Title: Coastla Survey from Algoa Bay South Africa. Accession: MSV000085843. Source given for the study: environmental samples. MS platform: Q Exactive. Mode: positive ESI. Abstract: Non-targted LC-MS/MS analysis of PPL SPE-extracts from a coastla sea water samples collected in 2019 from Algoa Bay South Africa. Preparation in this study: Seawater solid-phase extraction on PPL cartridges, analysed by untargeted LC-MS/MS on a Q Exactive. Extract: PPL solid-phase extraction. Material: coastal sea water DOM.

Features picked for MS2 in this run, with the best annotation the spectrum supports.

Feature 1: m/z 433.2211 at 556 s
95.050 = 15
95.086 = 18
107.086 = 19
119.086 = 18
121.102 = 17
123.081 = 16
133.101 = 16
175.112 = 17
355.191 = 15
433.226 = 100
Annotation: No confident match or formula.

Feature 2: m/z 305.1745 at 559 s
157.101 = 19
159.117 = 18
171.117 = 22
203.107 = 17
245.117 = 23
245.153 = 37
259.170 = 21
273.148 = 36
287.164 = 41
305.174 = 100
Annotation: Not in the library, but it fragments like parthenolide (C=C1C(=O)OC2C1CCC(C)=CCCC1(C)OC21) offset by +56.0262 = +C3H4O. 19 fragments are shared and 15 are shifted. Likely C18H24O4, observed as [M+H]+. The formula is firmer than the structure.
Peak formulas, by exact mass: m/z 305.174 C18H25O4+ (precursor) | m/z 287.164 C18H23O3+ (H2O lost) | m/z 259.170 C17H23O2+ (CH2O2 lost) | m/z 245.153 C16H21O2+ (C2H4O2 lost) | m/z 245.117 C15H17O3+ (C3H8O lost) | m/z 203.107 C13H15O2+ | m/z 171.117 C13H15+ | m/z 157.101 C12H13+

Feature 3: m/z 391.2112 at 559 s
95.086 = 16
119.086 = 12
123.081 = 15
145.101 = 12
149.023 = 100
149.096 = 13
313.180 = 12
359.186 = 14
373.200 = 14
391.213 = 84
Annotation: The ion is C22H31O6+.
Peak formulas, by exact mass: m/z 391.213 C22H31O6+ (precursor) | m/z 359.186 C21H27O5+ (CH4O lost) | m/z 313.180 C20H25O3+ (C2H6O3 lost) | m/z 149.096 C10H13O+ | m/z 149.023 C8H5O3+ | m/z 123.081 C8H11O+ | m/z 119.086 C9H11+ | m/z 95.086 C7H11+

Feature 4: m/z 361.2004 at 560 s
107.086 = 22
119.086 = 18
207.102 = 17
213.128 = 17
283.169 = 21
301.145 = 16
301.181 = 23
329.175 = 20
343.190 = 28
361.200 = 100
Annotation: The ion is C21H29O5+.
Peak formulas, by exact mass: m/z 361.200 C21H29O5+ (precursor) | m/z 343.190 C21H27O4+ (H2O lost) | m/z 329.175 C20H25O4+ (CH4O lost) | m/z 301.181 C19H25O3+ (C2H4O2 lost) | m/z 301.145 C18H21O4+ (C3H8O lost) | m/z 213.128 C15H17O+ | m/z 207.102 C12H15O3+ | m/z 119.086 C9H11+ | m/z 107.086 C8H11+

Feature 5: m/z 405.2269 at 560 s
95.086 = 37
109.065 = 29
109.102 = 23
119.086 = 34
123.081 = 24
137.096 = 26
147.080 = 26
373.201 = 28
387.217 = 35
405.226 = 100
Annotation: The ion is C23H33O6+.
Peak formulas, by exact mass: m/z 405.226 C23H33O6+ (precursor) | m/z 387.217 C23H31O5+ (H2O lost) | m/z 373.201 C22H29O5+ (CH4O lost) | m/z 147.080 C10H11O+ | m/z 137.096 C9H13O+ | m/z 123.081 C8H11O+ | m/z 119.086 C9H11+ | m/z 109.102 C8H13+ | m/z 109.065 C7H9O+ | m/z 95.086 C7H11+

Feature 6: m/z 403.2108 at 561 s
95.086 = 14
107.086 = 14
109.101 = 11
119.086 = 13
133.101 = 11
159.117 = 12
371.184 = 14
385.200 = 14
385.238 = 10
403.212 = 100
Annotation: The ion is C23H31O6+.
Peak formulas, by exact mass: m/z 403.212 C23H31O6+ (precursor) | m/z 119.086 C9H11+ | m/z 109.101 C8H13+ | m/z 107.086 C8H11+ | m/z 95.086 C7H11+

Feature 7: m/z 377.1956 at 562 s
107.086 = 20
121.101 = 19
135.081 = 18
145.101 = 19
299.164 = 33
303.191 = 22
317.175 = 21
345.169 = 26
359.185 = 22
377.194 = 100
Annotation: The ion is C21H29O6+.
Candidates for C21H28O6 [M+H]+, with the chance of each: picrasin B, COC1=C(C)C2CC(=O)OC3CC4C(C)CC(O)C(=O)C4(C)C(C1=O)C32C 8% | COC1CC(C)C2CC3OC(=O)CC4C(C)=C(O)C(=O)C(C2(C)C1=O)C34C (in silico) 4% | not listed 88%
Peak formulas, by exact mass: m/z 377.194 C21H29O6+ (precursor) | m/z 359.185 C21H27O5+ (H2O lost) | m/z 345.169 C20H25O5+ (CH4O lost) | m/z 317.175 C19H25O4+ (C2H4O2 lost) | m/z 299.164 C19H23O3+ (C2H6O3 lost) | m/z 107.086 C8H11+

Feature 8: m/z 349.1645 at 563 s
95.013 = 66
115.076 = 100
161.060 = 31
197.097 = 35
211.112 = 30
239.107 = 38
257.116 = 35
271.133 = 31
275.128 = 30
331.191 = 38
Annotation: The ion is C19H25O6+.
Peak formulas, by exact mass: m/z 275.128 C16H19O4+ (C3H6O2 lost) | m/z 271.133 C17H19O3+ (C2H6O3 lost) | m/z 239.107 C16H15O2+ | m/z 211.112 C15H15O+ | m/z 197.097 C14H13O+ | m/z 161.060 C10H9O2+ | m/z 115.076 C6H11O2+ | m/z 95.013 C5H3O2+

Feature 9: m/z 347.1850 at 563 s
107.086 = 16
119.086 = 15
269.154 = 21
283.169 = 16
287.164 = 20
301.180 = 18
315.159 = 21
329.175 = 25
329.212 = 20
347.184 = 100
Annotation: Unassigned.

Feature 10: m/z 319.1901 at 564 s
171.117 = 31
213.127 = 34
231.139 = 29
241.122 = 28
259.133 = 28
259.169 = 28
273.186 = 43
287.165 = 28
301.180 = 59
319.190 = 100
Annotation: The ion is C19H27O4+.
Peak formulas, by exact mass: m/z 319.190 C19H27O4+ (precursor) | m/z 301.180 C19H25O3+ (H2O lost) | m/z 287.165 C18H23O3+ (CH4O lost) | m/z 273.186 C18H25O2+ (CH2O2 lost) | m/z 259.169 C17H23O2+ (C2H4O2 lost) | m/z 259.133 C16H19O3+ (C3H8O lost) | m/z 241.122 C16H17O2+ (C3H10O2 lost) | m/z 231.139 C15H19O2+ (C4H8O2 lost) | m/z 213.127 C15H17O+ | m/z 171.117 C13H15+

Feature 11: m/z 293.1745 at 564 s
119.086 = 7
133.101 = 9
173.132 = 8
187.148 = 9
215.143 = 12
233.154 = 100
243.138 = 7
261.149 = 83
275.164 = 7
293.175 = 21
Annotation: The ion is C17H25O4+.
Peak formulas, by exact mass: m/z 293.175 C17H25O4+ (precursor) | m/z 275.164 C17H23O3+ (H2O lost) | m/z 261.149 C16H21O3+ (CH4O lost) | m/z 243.138 C16H19O2+ (CH6O2 lost) | m/z 233.154 C15H21O2+ (C2H4O2 lost) | m/z 215.143 C15H19O+ (C2H6O3 lost) | m/z 187.148 C14H19+ | m/z 173.132 C13H17+ | m/z 119.086 C9H11+

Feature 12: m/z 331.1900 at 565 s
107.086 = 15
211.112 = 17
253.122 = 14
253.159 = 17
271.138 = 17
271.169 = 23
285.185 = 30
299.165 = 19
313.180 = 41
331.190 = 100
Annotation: The ion is C20H27O4+.
Peak formulas, by exact mass: m/z 331.190 C20H27O4+ (precursor) | m/z 313.180 C20H25O3+ (H2O lost) | m/z 299.165 C19H23O3+ (CH4O lost) | m/z 285.185 C19H25O2+ (CH2O2 lost) | m/z 271.169 C18H23O2+ (C2H4O2 lost) | m/z 253.159 C18H21O+ (C2H6O3 lost) | m/z 253.122 C17H17O2+ (C3H10O2 lost) | m/z 211.112 C15H15O+ | m/z 107.086 C8H11+

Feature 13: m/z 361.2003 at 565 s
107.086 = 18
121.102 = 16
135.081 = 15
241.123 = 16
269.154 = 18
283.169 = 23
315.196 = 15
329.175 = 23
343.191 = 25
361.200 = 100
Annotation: The ion is C21H29O5+.
Peak formulas, by exact mass: m/z 361.200 C21H29O5+ (precursor) | m/z 343.191 C21H27O4+ (H2O lost) | m/z 329.175 C20H25O4+ (CH4O lost) | m/z 315.196 C20H27O3+ (CH2O2 lost) | m/z 283.169 C19H23O2+ (C2H6O3 lost) | m/z 269.154 C18H21O2+ (C3H8O3 lost) | m/z 241.123 C16H17O2+ | m/z 107.086 C8H11+

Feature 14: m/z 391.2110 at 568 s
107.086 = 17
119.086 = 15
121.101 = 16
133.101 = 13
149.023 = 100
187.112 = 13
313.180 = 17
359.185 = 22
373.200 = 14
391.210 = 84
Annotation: No confident match or formula.

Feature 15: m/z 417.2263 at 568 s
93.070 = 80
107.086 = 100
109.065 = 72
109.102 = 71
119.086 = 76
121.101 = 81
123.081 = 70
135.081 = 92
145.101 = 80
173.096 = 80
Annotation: Unknown.

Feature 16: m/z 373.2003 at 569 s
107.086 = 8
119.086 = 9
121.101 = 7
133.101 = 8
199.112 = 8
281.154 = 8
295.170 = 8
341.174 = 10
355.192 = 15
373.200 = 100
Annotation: The ion is C22H29O5+.
Peak formulas, by exact mass: m/z 373.200 C22H29O5+ (precursor) | m/z 355.192 C22H27O4+ (H2O lost) | m/z 341.174 C21H25O4+ (CH4O lost) | m/z 295.170 C20H23O2+ (C2H6O3 lost) | m/z 281.154 C19H21O2+ (C3H8O3 lost) | m/z 199.112 C14H15O+ | m/z 119.086 C9H11+ | m/z 107.086 C8H11+

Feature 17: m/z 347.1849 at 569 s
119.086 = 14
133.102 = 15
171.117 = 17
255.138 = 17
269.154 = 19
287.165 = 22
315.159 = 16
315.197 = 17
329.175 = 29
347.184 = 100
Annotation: The ion is C20H27O5+.
Peak formulas, by exact mass: m/z 347.184 C20H27O5+ (precursor) | m/z 329.175 C20H25O4+ (H2O lost) | m/z 315.159 C19H23O4+ (CH4O lost) | m/z 287.165 C18H23O3+ (C2H4O2 lost) | m/z 269.154 C18H21O2+ (C2H6O3 lost) | m/z 255.138 C17H19O2+ (C3H8O3 lost) | m/z 171.117 C13H15+ | m/z 119.086 C9H11+

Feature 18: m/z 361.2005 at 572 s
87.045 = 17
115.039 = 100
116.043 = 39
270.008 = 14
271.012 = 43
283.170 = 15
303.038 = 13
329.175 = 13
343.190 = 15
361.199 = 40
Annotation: The ion is C21H29O5+.
Peak formulas, by exact mass: m/z 361.199 C21H29O5+ (precursor) | m/z 343.190 C21H27O4+ (H2O lost) | m/z 329.175 C20H25O4+ (CH4O lost) | m/z 283.170 C19H23O2+ (C2H6O3 lost) | m/z 115.039 C5H7O3+ | m/z 87.045 C4H7O2+

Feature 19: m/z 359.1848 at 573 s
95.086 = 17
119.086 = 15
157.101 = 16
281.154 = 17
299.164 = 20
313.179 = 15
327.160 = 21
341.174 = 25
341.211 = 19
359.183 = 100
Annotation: No annotation.

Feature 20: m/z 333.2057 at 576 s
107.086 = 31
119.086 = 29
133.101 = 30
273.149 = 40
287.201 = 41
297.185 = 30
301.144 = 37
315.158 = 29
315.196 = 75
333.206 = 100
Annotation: Likely formula C20H28O4 ([M+H]+, ion C20H29O4+).
Peak formulas, by exact mass: m/z 333.206 C20H29O4+ (precursor) | m/z 315.196 C20H27O3+ (H2O lost) | m/z 297.185 C20H25O2+ (2 H2O lost) | m/z 287.201 C19H27O2+ (CH2O2 lost) | m/z 273.149 C17H21O3+ (C3H8O lost) | m/z 119.086 C9H11+ | m/z 107.086 C8H11+
